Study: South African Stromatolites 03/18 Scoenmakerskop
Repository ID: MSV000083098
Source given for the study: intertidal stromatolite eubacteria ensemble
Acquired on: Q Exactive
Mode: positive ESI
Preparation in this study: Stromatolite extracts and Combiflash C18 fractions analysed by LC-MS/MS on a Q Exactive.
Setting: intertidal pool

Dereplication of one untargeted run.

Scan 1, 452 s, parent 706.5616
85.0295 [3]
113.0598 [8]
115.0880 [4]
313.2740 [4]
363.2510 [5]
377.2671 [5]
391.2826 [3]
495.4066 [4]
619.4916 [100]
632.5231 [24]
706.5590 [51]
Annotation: Ion formula probably C40H77NNaO7+.
Assigned peaks: 706.5590 = C40H77NNaO7+ precursor | 632.5231 = C37H71NNaO5+ | 377.2671 = C21H38NaO4+ | 363.2510 = C20H36NaO4+ | 313.2740 = C19H37O3+ | 113.0598 = C6H9O2+

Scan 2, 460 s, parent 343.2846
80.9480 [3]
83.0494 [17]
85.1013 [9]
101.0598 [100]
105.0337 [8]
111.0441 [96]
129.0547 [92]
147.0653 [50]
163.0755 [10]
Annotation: Likely formula C20H38O4 ([M+H]+, ion C20H39O4+). Likely class: Fatty Acyls. Confidence 0.98.
Assigned peaks: 147.0653 = C6H11O4+ | 129.0547 = C6H9O3+ | 111.0441 = C6H7O2+ | 105.0337 = C7H5O+ | 101.0598 = C5H9O2+ | 85.1013 = C6H13+ | 83.0494 = C5H7O+
Possible structures for C20H38O4 [M+H]+ (probability): 0.45 6-oxo-6-tetradecoxyhexanoic acid, CCCCCCCCCCCCCCOC(=O)CCCCC(=O)O | 0.05 6-(12-methyltridecoxy)-6-oxohexanoic acid, CC(C)CCCCCCCCCCCOC(=O)CCCCC(=O)O | 0.50 none of these

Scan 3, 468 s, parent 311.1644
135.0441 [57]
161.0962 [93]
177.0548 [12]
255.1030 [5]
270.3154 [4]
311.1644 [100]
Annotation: Ion formula C20H23O3+; adduct and structure open. Likely class: Linear 1,3-diarylpropanoids. Confidence 1.00.
Assigned peaks: 311.1644 = C20H23O3+ precursor | 255.1030 = C16H15O3+ | 177.0548 = C10H9O3+ | 161.0962 = C11H13O+ | 135.0441 = C8H7O2+

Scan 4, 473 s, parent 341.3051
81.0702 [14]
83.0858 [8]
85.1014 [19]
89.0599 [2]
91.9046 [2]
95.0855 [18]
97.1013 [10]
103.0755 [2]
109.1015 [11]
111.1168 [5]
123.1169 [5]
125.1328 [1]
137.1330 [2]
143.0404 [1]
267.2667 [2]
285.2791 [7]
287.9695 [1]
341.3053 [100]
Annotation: Ion formula C21H41O3+; adduct and structure open. Likely class: Glycerolipids. Confidence 1.00.
Assigned peaks: 341.3053 = C21H41O3+ precursor | 285.2791 = C18H37O2+ | 137.1330 = C10H17+ | 125.1328 = C9H17+ | 123.1169 = C9H15+ | 111.1168 = C8H15+ | 109.1015 = C8H13+ | 103.0755 = C5H11O2+ | 97.1013 = C7H13+ | 95.0855 = C7H11+ | 85.1014 = C6H13+ | 83.0858 = C6H11+ | 81.0702 = C6H9+

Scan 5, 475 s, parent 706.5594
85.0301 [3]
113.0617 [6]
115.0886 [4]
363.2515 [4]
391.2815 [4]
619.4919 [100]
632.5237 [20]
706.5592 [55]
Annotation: Ion formula probably C40H77NNaO7+.
Assigned peaks: 706.5592 = C40H77NNaO7+ precursor | 391.2815 = C22H40NaO4+ | 363.2515 = C20H36NaO4+

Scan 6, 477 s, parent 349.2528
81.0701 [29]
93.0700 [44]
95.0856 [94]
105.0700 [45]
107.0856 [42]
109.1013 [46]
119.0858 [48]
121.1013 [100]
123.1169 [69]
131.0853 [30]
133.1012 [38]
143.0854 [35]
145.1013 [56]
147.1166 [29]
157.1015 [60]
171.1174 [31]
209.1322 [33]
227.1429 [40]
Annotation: Ion formula C25H33O+; adduct and structure open. Confidence 0.91.
Assigned peaks: 227.1429 = C16H19O+ | 209.1322 = C16H17+ | 171.1174 = C13H15+ | 157.1015 = C12H13+ | 147.1166 = C11H15+ | 145.1013 = C11H13+ | 143.0854 = C11H11+ | 133.1012 = C10H13+ | 131.0853 = C10H11+ | 123.1169 = C9H15+ | 121.1013 = C9H13+ | 119.0858 = C9H11+ | 109.1013 = C8H13+ | 107.0856 = C8H11+ | 105.0700 = C8H9+ | 95.0856 = C7H11+ | 93.0700 = C7H9+ | 81.0701 = C6H9+
Possible structures (probability): 0.09 CC(C=O)=CC=CC=C(C)C=CC=C(C)C=CC1C(C)=CC(O)CC1(C)C as [M+H-H2O]+ | 0.04 CC(C=O)=CC=CC=C(C)C=CC=C(C)C=CC1C(C)=CC=CC1(C)C as [M+H]+ (in silico) | 0.03 CC(C)=CC=CC(C)=CC=CC(C)=CC=CC=C(C)C=CC=C(C)C=O as [M+H]+ (in silico) | 0.84 none of these

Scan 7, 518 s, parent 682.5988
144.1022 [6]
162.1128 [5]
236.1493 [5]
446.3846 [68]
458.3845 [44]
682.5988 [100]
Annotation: Formula only (level 4): ion C41H80NO6+; adduct uncertain.
Assigned peaks: 682.5988 = C41H80NO6+ precursor | 458.3845 = C26H52NO5+ | 446.3846 = C25H52NO5+ | 236.1493 = C10H22NO5+ | 162.1128 = C7H16NO3+

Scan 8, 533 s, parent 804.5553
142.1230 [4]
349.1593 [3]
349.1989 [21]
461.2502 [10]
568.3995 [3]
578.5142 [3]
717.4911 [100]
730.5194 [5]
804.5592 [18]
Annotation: No annotation.

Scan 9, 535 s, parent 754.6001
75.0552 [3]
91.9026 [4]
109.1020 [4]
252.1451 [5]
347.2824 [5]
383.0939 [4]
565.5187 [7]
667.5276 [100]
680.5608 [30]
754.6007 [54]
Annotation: Unassigned.

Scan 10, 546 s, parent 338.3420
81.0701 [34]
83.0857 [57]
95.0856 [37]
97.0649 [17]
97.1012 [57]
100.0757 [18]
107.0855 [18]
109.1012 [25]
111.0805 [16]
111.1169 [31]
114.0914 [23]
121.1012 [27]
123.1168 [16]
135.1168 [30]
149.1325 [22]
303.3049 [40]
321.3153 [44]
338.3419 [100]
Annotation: Likely formula C22H43NO ([M+H]+, ion C22H44NO+). Likely class: Fatty Acyls. Confidence 0.97.
Assigned peaks: 338.3419 = C22H44NO+ precursor | 321.3153 = C22H41O+ | 303.3049 = C22H39+ | 149.1325 = C11H17+ | 135.1168 = C10H15+ | 123.1168 = C9H15+ | 121.1012 = C9H13+ | 114.0914 = C6H12NO+ | 111.1169 = C8H15+ | 111.0805 = C7H11O+ | 109.1012 = C8H13+ | 107.0855 = C8H11+ | 100.0757 = C5H10NO+ | 97.1012 = C7H13+ | 97.0649 = C6H9O+ | 95.0856 = C7H11+ | 83.0857 = C6H11+ | 81.0701 = C6H9+

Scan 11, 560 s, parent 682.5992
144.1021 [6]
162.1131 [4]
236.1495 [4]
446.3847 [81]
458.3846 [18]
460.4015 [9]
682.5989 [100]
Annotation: Formula only (level 4): ion C41H80NO6+; adduct uncertain.
Assigned peaks: 682.5989 = C41H80NO6+ precursor | 460.4015 = C26H54NO5+ | 458.3846 = C26H52NO5+ | 446.3847 = C25H52NO5+ | 236.1495 = C10H22NO5+ | 162.1131 = C7H16NO3+

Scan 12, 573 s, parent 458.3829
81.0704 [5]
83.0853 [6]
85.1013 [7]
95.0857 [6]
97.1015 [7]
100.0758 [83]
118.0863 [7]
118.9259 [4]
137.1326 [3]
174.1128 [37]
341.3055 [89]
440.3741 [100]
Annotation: Precursor ion composition C26H52NO5+; no structure assigned.
Assigned peaks: 440.3741 = C26H50NO4+ | 341.3055 = C21H41O3+ | 174.1128 = C8H16NO3+ | 118.0863 = C5H12NO2+ | 100.0758 = C5H10NO+ | 97.1015 = C7H13+ | 95.0857 = C7H11+ | 85.1013 = C6H13+ | 83.0853 = C6H11+ | 81.0704 = C6H9+

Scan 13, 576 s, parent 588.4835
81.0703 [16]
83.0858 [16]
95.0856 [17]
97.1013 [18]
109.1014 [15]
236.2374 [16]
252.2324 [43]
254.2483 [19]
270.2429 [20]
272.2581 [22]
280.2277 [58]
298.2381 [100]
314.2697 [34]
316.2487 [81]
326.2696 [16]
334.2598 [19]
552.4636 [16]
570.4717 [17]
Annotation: Likely formula C33H65NO7 ([M+H]+, ion C33H66NO7+). Confidence 0.97.
Assigned peaks: 570.4717 = C33H64NO6+ | 552.4636 = C33H62NO5+ | 334.2598 = C17H36NO5+ | 326.2696 = C19H36NO3+ | 316.2487 = C17H34NO4+ | 314.2697 = C18H36NO3+ | 298.2381 = C17H32NO3+ | 280.2277 = C17H30NO2+ | 272.2581 = C16H34NO2+ | 270.2429 = C16H32NO2+ | 254.2483 = C16H32NO+ | 252.2324 = C16H30NO+ | 236.2374 = C16H30N+ | 109.1014 = C8H13+ | 97.1013 = C7H13+ | 95.0856 = C7H11+ | 83.0858 = C6H11+ | 81.0703 = C6H9+

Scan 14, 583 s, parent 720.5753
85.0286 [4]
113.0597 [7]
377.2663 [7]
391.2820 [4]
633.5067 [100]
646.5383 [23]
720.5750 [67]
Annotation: Ion formula probably C41H79NNaO7+.
Assigned peaks: 720.5750 = C41H79NNaO7+ precursor | 646.5383 = C38H73NNaO5+ | 633.5067 = C37H70NaO6+ | 377.2663 = C21H38NaO4+ | 113.0597 = C6H9O2+

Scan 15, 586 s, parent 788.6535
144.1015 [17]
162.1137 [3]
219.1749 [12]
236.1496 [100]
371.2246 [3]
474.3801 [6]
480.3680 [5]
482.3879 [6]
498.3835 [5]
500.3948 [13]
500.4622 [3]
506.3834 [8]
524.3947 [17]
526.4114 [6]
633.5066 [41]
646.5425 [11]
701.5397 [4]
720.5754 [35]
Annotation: Unknown.

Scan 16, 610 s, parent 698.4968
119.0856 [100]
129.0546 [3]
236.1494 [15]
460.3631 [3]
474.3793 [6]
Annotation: [M+H]+ of DGTS 32:7, C42H67NO7 (rule-based lipid annotation).
Assigned peaks: 474.3793 = C26H52NO6+ | 236.1494 = C10H22NO5+ | 119.0856 = C9H11+

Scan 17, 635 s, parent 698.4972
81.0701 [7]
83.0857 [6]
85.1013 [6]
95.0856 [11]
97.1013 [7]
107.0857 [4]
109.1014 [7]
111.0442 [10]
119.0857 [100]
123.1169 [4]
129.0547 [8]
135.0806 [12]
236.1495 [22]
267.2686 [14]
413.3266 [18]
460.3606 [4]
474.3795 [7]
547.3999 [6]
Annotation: Level 3: DGTS 32:7 | C42H67NO7 | [M+H]+.
Assigned peaks: 547.3999 = C33H55O6+ | 474.3795 = C26H52NO6+ | 413.3266 = C24H45O5+ | 267.2686 = C18H35O+ | 236.1495 = C10H22NO5+ | 135.0806 = C9H11O+ | 129.0547 = C6H9O3+ | 123.1169 = C9H15+ | 119.0857 = C9H11+ | 111.0442 = C6H7O2+ | 109.1014 = C8H13+ | 107.0857 = C8H11+ | 97.1013 = C7H13+ | 95.0856 = C7H11+ | 85.1013 = C6H13+ | 83.0857 = C6H11+ | 81.0701 = C6H9+

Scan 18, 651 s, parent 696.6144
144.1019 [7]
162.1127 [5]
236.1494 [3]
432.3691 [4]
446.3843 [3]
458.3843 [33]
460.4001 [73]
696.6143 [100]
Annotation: The ion is best explained as C42H82NO6+.
Assigned peaks: 696.6143 = C42H82NO6+ precursor | 460.4001 = C26H54NO5+ | 458.3843 = C26H52NO5+ | 446.3843 = C25H52NO5+ | 432.3691 = C24H50NO5+ | 162.1127 = C7H16NO3+

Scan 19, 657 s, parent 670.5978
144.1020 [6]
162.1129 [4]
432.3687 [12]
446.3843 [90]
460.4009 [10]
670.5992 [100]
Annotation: Ion formula probably C40H80NO6+. Confidence 0.89.
Assigned peaks: 670.5992 = C40H80NO6+ precursor | 460.4009 = C26H54NO5+ | 446.3843 = C25H52NO5+ | 432.3687 = C24H50NO5+ | 162.1129 = C7H16NO3+ | 144.1020 = C7H14NO2+

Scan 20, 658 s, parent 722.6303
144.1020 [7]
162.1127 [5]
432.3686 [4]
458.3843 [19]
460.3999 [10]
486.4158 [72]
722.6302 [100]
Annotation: Ion formula probably C44H84NO6+. Confidence 0.57.
Assigned peaks: 722.6302 = C44H84NO6+ precursor | 486.4158 = C28H56NO5+ | 460.3999 = C26H54NO5+ | 458.3843 = C26H52NO5+ | 432.3686 = C24H50NO5+ | 162.1127 = C7H16NO3+ | 144.1020 = C7H14NO2+
